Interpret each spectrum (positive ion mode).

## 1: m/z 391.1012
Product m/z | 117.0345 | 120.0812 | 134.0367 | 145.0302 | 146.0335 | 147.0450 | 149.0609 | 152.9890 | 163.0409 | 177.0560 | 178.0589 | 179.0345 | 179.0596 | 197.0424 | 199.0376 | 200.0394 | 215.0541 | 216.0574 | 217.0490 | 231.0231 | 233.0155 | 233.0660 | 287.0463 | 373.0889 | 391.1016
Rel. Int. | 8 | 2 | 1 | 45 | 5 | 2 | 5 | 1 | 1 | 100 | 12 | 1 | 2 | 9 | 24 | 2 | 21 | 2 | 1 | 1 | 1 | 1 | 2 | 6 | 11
ion | C8H5O+ | - | - | C9H5O2+ | - | - | C9H9O2+ | - | - | C10H9O3+ | - | - | - | - | C10H8NaO3+ | - | C7H12NaO6+ | - | C10H10NaO4+ | - | - | - | - | - | precursor
Result: Level 3: C17H20O9 | [M+Na]+ | 3-O-Feruloylquinic acid or isomer | Oc1ccc(C=CC(=O)OC2CC(O)(C(=O)O)CC(O)C2O)cc1OC The isomer 4-Feruloylquinic acid (COc1cc(C=CC(=O)OC2C(O)CC(O)(C(=O)O)CC2O)ccc1O) fits about as well. RT 156 s.

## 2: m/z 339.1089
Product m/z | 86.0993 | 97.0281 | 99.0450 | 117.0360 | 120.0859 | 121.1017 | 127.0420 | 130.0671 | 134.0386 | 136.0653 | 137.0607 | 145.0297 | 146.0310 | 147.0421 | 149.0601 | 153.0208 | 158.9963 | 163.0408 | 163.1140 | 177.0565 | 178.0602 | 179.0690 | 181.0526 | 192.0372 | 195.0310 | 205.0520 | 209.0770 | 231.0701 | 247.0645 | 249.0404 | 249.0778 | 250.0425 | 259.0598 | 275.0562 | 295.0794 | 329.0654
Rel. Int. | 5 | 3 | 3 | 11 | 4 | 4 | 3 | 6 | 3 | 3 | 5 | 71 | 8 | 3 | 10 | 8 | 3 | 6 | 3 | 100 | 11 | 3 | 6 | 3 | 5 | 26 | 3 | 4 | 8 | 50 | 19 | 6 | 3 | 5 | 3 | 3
ion | - | - | - | C8H5O+ | - | C9H13+ | - | - | - | - | C8H9O2+ | C9H5O2+ | - | - | C9H9O2+ | C7H5O4+ | - | C9H7O3+ | - | C10H9O3+ | - | - | C9H9O4+ | - | C9H7O5+ | C11H9O4+ | - | - | C13H11O5+ loss of C3H8O3 | C12H9O6+ loss of C4H10O2 | C13H13O5+ loss of C3H6O3 | - | - | C14H11O6+ loss of C2H8O2 | - | -
Result: Composition C16H19O8+; not identified further. (p = 0.99). RT 200 s.

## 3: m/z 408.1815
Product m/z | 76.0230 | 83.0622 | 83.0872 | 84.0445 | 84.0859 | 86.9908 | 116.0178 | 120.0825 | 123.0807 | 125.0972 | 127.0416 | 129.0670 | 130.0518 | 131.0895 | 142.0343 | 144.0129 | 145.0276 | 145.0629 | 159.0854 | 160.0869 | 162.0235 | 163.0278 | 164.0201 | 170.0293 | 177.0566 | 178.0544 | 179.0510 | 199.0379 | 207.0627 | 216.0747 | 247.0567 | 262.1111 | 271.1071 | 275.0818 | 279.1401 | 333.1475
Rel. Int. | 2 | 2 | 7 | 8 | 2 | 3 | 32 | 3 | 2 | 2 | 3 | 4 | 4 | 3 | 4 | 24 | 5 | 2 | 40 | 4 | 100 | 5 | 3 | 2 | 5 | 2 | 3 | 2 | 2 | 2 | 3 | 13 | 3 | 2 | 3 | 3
ion | - | - | C6H11+ | C4H6NO+ | - | - | C4H6NOS+ | - | - | - | - | C5H9N2O2+ | - | - | - | C5H6NO2S+ | - | - | C8H15OS+ | - | C5H8NO3S+ | - | - | - | C10H9O3+ | - | - | - | - | - | - | - | - | - | - | -
Result: Likely formula C16H29N3O7S ([M+H]+, ion C16H30N3O7S+). (p = 0.96). RT 182 s.
Candidates for C16H29N3O7S [M+H]+, with the chance of each: CCCC(CCO)SCC(NC(=O)CCC(N)C(=O)O)C(=O)NCC(=O)O 0.30; not listed 0.70

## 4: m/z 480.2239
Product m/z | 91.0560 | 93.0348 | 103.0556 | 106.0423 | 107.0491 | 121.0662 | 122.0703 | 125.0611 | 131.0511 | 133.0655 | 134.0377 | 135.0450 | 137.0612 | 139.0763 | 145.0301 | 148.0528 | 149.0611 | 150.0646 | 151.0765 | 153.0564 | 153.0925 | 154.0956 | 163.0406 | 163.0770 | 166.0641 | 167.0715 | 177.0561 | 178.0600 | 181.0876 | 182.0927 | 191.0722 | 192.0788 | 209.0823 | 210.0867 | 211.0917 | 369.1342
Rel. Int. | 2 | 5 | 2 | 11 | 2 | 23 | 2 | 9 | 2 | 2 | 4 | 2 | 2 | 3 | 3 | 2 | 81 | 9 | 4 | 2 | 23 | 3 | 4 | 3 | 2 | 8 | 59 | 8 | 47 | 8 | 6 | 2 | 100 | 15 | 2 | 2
ion | - | C6H5O+ | - | - | - | C8H9O+ | - | C7H9O2+ | - | - | - | - | - | - | - | - | C9H9O2+ | - | - | - | C9H13O2+ | - | - | - | - | C9H11O3+ | C10H9O3+ | - | C10H13O3+ | - | C11H11O3+ | - | C11H13O4+ | - | - | -
Result: Likely formula C24H30O9 ([M+NH4]+, ion C24H34NO9+). (p = 0.96). RT 224 s.

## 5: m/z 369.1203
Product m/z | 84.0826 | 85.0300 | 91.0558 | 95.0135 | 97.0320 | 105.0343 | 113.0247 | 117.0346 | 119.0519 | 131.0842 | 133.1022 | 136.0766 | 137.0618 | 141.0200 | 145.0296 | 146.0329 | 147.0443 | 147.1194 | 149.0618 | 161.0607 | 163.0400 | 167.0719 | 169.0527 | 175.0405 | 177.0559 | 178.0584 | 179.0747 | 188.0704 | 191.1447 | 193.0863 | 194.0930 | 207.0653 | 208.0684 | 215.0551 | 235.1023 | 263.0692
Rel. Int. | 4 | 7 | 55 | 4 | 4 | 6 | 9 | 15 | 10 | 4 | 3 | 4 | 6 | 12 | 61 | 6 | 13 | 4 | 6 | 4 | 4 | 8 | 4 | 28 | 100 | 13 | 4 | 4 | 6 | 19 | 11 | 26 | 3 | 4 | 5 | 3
ion | - | C4H5O2+ | C7H7+ | C5H3O2+ | - | C7H5O+ | C5H5O3+ | C8H5O+ | - | - | - | - | C8H9O2+ | C6H5O4+ | C9H5O2+ | - | C9H7O2+ | C11H15+ | C9H9O2+ | - | - | C9H11O3+ | C8H9O4+ | C10H7O3+ | C10H9O3+ | - | - | - | C13H19O+ | C11H13O3+ | - | - | - | - | - | -
Result: Likely formula C17H20O9 ([M+H]+, ion C17H21O9+). (p = 0.94). RT 202 s.
Candidates for C17H20O9 [M+H]+, with the chance of each: 3-O-Feruloylquinic acid, COc1cc(C=CC(=O)OC2CC(O)(C(=O)O)CC(O)C2O)ccc1O 0.05; 4-Feruloylquinic acid, COc1cc(C=CC(=O)OC2C(O)CC(O)(C(=O)O)CC2O)ccc1O 0.05; not listed 0.90

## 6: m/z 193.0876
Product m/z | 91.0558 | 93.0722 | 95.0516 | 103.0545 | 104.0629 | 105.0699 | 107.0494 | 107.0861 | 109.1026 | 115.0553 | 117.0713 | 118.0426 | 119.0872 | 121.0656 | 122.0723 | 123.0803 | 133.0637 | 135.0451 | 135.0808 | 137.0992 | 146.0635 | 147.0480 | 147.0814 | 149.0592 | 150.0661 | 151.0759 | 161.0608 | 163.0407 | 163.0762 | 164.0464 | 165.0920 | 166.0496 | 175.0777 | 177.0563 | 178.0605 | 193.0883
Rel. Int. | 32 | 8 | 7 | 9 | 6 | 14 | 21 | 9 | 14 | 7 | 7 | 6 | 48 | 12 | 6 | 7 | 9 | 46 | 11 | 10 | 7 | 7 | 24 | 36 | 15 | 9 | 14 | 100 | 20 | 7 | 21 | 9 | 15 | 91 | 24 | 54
ion | C7H7+ | C7H9+ | C6H7O+ loss of C5H6O2 | C8H7+ loss of C3H6O3 | - | C8H9+ loss of C3H4O3 | C7H7O+ loss of C4H6O2 | C8H11+ loss of C3H2O3 | C8H13+ loss of C3O3 | C9H7+ loss of C2H6O3 | C9H9+ loss of C2H4O3 | - | C9H11+ loss of C2H2O3 | C8H9O+ loss of C3H4O2 | - | C8H11O+ loss of C3H2O2 | - | C8H7O2+ loss of C3H6O | C9H11O+ loss of C2H2O2 | - | - | - | C10H11O+ loss of CH2O2 | - | - | C9H11O2+ loss of C2H2O | C10H9O2+ loss of CH4O | C9H7O3+ loss of C2H6 | C10H11O2+ loss of CH2O | - | C10H13O2+ loss of CO | - | C11H11O2+ loss of H2O | C10H9O3+ loss of CH4 | - | precursor
Result: Composition C11H13O3+; not identified further. (p = 1.00). RT 185 s.

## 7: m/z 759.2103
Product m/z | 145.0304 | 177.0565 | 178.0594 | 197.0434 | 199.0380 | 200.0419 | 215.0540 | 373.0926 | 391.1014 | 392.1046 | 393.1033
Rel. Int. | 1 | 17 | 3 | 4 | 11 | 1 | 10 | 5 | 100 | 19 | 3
ion | - | C10H9O3+ | - | C7H10NaO5+ | C10H8NaO3+ | - | C7H12NaO6+ | - | - | - | -
Result: Composition C34H40NaO18+; not identified further. (p = 0.97). RT 154 s.

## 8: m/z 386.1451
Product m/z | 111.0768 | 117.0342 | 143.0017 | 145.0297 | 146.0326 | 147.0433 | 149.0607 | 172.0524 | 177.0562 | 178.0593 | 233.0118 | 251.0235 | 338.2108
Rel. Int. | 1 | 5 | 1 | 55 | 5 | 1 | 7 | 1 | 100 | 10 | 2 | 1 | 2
ion | - | C8H5O+ | - | C9H5O2+ | - | - | C9H9O2+ | - | C10H9O3+ | - | - | - | -
Result: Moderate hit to 3-O-Feruloylquinic acid, COc1cc(C=CC(=O)OC2CC(O)(C(=O)O)CC(O)C2O)ccc1O; C17H20O9 as [M+NH4]+. The formula is firmer than the structure. RT 146 s.

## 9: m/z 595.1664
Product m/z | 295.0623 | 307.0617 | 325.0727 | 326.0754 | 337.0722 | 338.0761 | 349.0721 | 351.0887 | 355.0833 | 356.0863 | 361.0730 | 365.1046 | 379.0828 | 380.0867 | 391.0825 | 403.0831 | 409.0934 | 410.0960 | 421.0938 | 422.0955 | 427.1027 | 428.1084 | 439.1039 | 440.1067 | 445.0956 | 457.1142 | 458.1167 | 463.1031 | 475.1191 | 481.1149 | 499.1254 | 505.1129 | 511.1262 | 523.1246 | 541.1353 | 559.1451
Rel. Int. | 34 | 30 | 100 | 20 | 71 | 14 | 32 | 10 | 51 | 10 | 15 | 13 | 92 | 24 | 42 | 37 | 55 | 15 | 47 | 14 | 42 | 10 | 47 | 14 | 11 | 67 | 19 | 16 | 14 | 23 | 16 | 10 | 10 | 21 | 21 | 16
ion | C17H11O5+ | C18H11O5+ | C18H13O6+ | - | C19H13O6+ | - | - | C20H15O6+ | C19H15O7+ | - | - | C21H17O6+ | - | - | - | - | - | - | - | - | - | - | - | - | - | C23H21O10+ | - | C25H19O9+ | - | C25H21O10+ | C25H23O11+ loss of C2H8O4 | - | C26H23O11+ loss of CH8O4 | C27H23O11+ loss of H8O4 | C27H25O12+ loss of 3 H2O | -
Result: C27H30O15, seen as [M+H]+. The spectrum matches Vicenin 2, O=c1cc(-c2ccc(O)cc2)oc2c(C3OC(CO)C(O)C(O)C3O)c(O)c(C3OC(CO)C(O)C(O)C3O)c(O)c12 (MSI level 2). The isomer 5,7-dihydroxy-3-(4-hydroxyphenyl)-6,8-bis[3,4,5-trihydroxy-6-(hydroxymethyl)oxan-2-yl]chromen-4-one (O=c1c(-c2ccc(O)cc2)coc2c(C3OC(CO)C(O)C(O)C3O)c(O)c(C3OC(CO)C(O)C(O)C3O)c(O)c12) fits about as well. RT 203 s.

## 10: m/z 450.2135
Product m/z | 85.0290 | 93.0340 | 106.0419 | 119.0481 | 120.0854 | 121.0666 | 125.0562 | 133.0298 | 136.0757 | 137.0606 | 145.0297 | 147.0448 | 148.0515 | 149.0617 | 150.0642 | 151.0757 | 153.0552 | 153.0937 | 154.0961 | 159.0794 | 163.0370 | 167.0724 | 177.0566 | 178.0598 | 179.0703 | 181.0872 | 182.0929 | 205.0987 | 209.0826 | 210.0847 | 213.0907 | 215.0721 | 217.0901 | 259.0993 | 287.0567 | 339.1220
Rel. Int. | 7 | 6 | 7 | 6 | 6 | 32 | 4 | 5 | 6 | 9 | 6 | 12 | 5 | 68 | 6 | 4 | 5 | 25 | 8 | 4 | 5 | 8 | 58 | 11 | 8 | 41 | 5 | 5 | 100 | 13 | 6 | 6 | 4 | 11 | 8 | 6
ion | C4H5O2+ | C6H5O+ | - | - | - | C8H9O+ | - | C8H5O2+ | - | C8H9O2+ | C9H5O2+ | C9H7O2+ | - | C9H9O2+ | - | C9H11O2+ | C8H9O3+ | C9H13O2+ | - | - | - | C9H11O3+ | C10H9O3+ | - | - | C10H13O3+ | - | - | C11H13O4+ | - | - | C13H11O3+ | - | C15H15O4+ | - | -
Result: Likely formula C23H28O8 ([M+NH4]+, ion C23H32NO8+). (p = 0.92). RT 222 s.

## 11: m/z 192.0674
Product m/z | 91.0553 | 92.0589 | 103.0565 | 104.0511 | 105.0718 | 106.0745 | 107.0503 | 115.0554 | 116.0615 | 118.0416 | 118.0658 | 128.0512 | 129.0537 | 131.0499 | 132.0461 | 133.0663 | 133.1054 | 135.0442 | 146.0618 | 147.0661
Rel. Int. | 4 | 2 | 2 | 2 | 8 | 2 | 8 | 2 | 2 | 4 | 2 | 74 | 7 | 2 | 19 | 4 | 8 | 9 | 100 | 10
ion | C7H7+ | - | - | C7H6N+ loss of C3H4O3 | - | - | - | - | - | - | C8H8N+ loss of C2H2O3 | C9H6N+ loss of CH2O2 + H2O | - | - | C8H6NO+ loss of C2H4O2 | - | - | - | C9H8NO+ loss of CH2O2 | -
Result: [M+H]+, C10H9NO3, c1ccc2c(c1)NC(=O)C2CC(=O)O, (2-oxo-2,3-dihydro-1H-indol-3-yl)acetic acid [level 2] The isomer 2-oxo-1,2,3,4-tetrahydroquinoline-4-carboxylic acid (O=C1CC(C(=O)O)c2ccccc2N1) fits about as well. RT 177 s.

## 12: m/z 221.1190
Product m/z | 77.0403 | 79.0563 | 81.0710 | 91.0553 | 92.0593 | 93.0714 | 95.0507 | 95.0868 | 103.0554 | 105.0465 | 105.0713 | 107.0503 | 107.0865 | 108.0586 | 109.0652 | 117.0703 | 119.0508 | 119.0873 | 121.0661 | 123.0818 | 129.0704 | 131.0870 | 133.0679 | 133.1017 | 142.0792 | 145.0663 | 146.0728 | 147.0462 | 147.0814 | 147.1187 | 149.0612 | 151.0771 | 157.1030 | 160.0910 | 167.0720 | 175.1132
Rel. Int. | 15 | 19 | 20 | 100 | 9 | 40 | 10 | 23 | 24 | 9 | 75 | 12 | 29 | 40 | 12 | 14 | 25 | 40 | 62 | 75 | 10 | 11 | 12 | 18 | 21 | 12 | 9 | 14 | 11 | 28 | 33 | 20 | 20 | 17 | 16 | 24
ion | C6H5+ | C6H7+ | C6H9+ | C7H7+ | - | C7H9+ | C6H7O+ | C7H11+ | C8H7+ | - | C8H9+ | C7H7O+ | C8H11+ | - | C7H9O+ | C9H9+ | C8H7O+ | C9H11+ | C8H9O+ | C8H11O+ loss of C5H6O2 | C10H9+ loss of C3H8O3 | C10H11+ loss of C3H6O3 | - | C10H13+ loss of C3H4O3 | - | C10H9O+ loss of C3H8O2 | - | C9H7O2+ loss of C4H10O | C10H11O+ loss of C3H6O2 | C11H15+ loss of C2H2O3 | C9H9O2+ loss of C4H8O | C9H11O2+ loss of C4H6O | C12H13+ loss of CH2O2 + H2O | - | C9H11O3+ loss of C4H6 | C12H15O+ loss of CH2O2
Result: Composition C13H17O3+; not identified further. (p = 1.00). RT 218 s.

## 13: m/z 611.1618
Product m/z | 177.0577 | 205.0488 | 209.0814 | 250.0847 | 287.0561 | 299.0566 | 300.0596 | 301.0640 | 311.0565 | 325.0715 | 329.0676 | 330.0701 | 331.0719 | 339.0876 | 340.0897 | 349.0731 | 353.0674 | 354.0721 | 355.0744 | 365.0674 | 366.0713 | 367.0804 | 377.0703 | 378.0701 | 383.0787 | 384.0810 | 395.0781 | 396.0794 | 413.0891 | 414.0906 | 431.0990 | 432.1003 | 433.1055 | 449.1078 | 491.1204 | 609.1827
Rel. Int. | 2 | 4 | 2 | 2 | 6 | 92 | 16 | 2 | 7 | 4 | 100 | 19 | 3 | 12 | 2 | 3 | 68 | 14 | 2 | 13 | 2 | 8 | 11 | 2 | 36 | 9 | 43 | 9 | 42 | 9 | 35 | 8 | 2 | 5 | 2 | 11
ion | - | - | - | - | C15H11O6+ | C16H11O6+ | - | - | C17H11O6+ | C18H13O6+ | C17H13O7+ | - | - | C19H15O6+ | - | - | C19H13O7+ | - | - | - | - | - | - | - | C20H15O8+ | - | - | - | C21H17O9+ | - | C21H19O10+ | - | - | - | - | -
Result: Composition C27H31O16+; not identified further. Likely class: Flavonoids. (p = 1.00). RT 201 s.

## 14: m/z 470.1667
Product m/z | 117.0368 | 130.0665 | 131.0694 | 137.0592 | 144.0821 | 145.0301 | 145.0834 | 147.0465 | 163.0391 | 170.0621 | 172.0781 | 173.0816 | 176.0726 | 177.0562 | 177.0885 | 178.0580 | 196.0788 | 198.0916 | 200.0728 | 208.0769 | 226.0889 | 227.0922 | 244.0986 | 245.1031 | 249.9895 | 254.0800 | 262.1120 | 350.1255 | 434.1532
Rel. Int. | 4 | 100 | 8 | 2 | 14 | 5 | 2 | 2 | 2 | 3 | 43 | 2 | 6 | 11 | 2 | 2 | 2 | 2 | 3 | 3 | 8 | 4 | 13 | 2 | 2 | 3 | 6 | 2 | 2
ion | - | C9H8N+ | - | - | C10H10N+ | C9H5O2+ | - | - | - | - | C11H10NO+ | - | C10H10NO2+ | C10H9O3+ | - | - | - | - | - | - | C14H12NO2+ | - | C14H14NO3+ | - | - | - | C14H16NO4+ | - | -
Result: Likely formula C21H27NO11 ([M+H]+, ion C21H28NO11+). (p = 0.97). RT 162 s.
Candidates for C21H27NO11 [M+H]+, with the chance of each: O=C(Cc1cn(C2OC(CO)C(O)C2O)c2ccccc12)OCC1OC(O)C(O)C(O)C1O (in silico) 0.09; O=C(O)Cc1cn(C2OCC(O)C(O)C2OC2OC(CO)C(O)C(O)C2O)c2ccccc12 0.04; O=C(Cc1cn(C2OC(CO)C(O)C2O)c2ccccc12)OC1OC(CO)C(O)C(O)C1O (in silico) 0.03; not listed 0.84

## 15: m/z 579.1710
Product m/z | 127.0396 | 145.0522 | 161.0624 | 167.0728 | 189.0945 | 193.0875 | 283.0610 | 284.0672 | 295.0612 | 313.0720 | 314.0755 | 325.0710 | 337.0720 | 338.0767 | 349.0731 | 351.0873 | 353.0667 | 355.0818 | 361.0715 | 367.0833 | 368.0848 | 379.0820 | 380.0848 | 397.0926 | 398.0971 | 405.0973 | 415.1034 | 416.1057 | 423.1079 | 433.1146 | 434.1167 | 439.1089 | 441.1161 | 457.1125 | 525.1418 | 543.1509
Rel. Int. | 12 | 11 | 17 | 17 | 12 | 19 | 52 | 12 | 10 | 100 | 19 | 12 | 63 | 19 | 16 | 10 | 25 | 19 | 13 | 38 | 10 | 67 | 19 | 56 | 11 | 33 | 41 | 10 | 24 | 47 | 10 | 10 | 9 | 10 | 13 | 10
ion | C6H7O3+ | C6H9O4+ | C10H9O2+ | C9H11O3+ | C12H13O2+ | C11H13O3+ | C16H11O5+ | - | C17H11O5+ | C17H13O6+ | - | - | C19H13O6+ | - | - | C20H15O6+ | C19H13O7+ | C19H15O7+ | - | C20H15O7+ | - | - | - | C21H17O8+ | - | - | C21H19O9+ | - | - | C21H21O10+ | - | C16H23O14+ | - | - | C27H25O11+ loss of 3 H2O | C27H27O12+ loss of 2 H2O
Result: Likely formula C27H30O14 ([M+H]+, ion C27H31O14+). (p = 0.96). RT 225 s.

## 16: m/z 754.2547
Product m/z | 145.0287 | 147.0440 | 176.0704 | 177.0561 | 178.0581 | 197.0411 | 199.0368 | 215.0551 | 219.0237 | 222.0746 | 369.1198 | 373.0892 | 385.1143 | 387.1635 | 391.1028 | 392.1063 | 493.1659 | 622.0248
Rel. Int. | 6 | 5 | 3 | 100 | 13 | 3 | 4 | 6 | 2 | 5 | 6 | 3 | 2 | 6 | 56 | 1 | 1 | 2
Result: Not annotated. RT 161 s.

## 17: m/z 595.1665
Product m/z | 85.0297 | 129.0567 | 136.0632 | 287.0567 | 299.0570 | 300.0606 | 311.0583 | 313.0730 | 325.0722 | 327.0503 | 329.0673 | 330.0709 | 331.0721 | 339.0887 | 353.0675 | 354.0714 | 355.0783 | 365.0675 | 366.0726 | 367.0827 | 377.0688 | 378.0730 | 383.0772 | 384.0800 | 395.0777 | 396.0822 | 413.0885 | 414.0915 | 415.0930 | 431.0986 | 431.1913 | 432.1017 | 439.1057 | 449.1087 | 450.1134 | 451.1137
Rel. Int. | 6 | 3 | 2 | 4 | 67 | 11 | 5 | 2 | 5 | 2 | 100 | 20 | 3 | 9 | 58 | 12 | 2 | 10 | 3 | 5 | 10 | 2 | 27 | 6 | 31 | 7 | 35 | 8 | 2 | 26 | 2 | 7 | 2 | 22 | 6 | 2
ion | C4H5O2+ | - | - | C15H11O6+ | C16H11O6+ | - | C17H11O6+ | - | C18H13O6+ | - | C17H13O7+ | - | - | C19H15O6+ | C19H13O7+ | - | - | - | - | C20H15O7+ | - | - | C20H15O8+ | - | - | - | C21H17O9+ | - | - | C21H19O10+ | - | - | - | C21H21O11+ | - | -
Result: Composition C27H31O15+; not identified further. (p = 1.00). RT 216 s.

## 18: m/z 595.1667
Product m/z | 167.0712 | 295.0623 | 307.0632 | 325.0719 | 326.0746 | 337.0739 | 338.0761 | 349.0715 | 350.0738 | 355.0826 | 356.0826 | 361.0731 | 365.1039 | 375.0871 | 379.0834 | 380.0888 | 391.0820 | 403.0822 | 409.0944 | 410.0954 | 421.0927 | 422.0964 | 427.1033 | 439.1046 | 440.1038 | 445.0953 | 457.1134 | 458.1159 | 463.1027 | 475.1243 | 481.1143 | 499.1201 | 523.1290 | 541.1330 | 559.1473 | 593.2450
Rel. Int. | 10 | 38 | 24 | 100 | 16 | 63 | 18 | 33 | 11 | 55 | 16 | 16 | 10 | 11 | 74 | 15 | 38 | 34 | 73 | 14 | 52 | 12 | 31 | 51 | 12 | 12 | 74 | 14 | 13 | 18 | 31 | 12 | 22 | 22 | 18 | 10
ion | - | C17H11O5+ | C18H11O5+ | C18H13O6+ | - | C19H13O6+ | - | - | - | C19H15O7+ | - | - | C21H17O6+ | - | - | - | - | - | - | - | - | - | C22H19O9+ | - | - | - | - | - | - | C23H23O11+ | C25H21O10+ | - | C27H23O11+ loss of H8O4 | - | C27H27O13+ loss of 2 H2O | -
Result: [M+H]+, C27H30O15, O=c1cc(-c2ccc(O)cc2)oc2c(C3OC(CO)C(O)C(O)C3O)c(O)c(C3OC(CO)C(O)C(O)C3O)c(O)c12, Vicenin 2 [level 2] Ambiguous: 5,7-dihydroxy-3-(4-hydroxyphenyl)-6,8-bis[3,4,5-trihydroxy-6-(hydroxymethyl)oxan-2-yl]chromen-4-one (O=c1c(-c2ccc(O)cc2)coc2c(C3OC(CO)C(O)C(O)C3O)c(O)c(C3OC(CO)C(O)C(O)C3O)c(O)c12) fits too. RT 205 s.

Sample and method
Species: Zea mays
Acquired on: maXis
Preparation in this study: Foodomics extraction protocol for silage samples; LC-MS on a maXis QTOF instrument.
Sample: treatment: before ensiling; material: corn silage
Dataset: Corn silage samples 2017-2018
MassIVE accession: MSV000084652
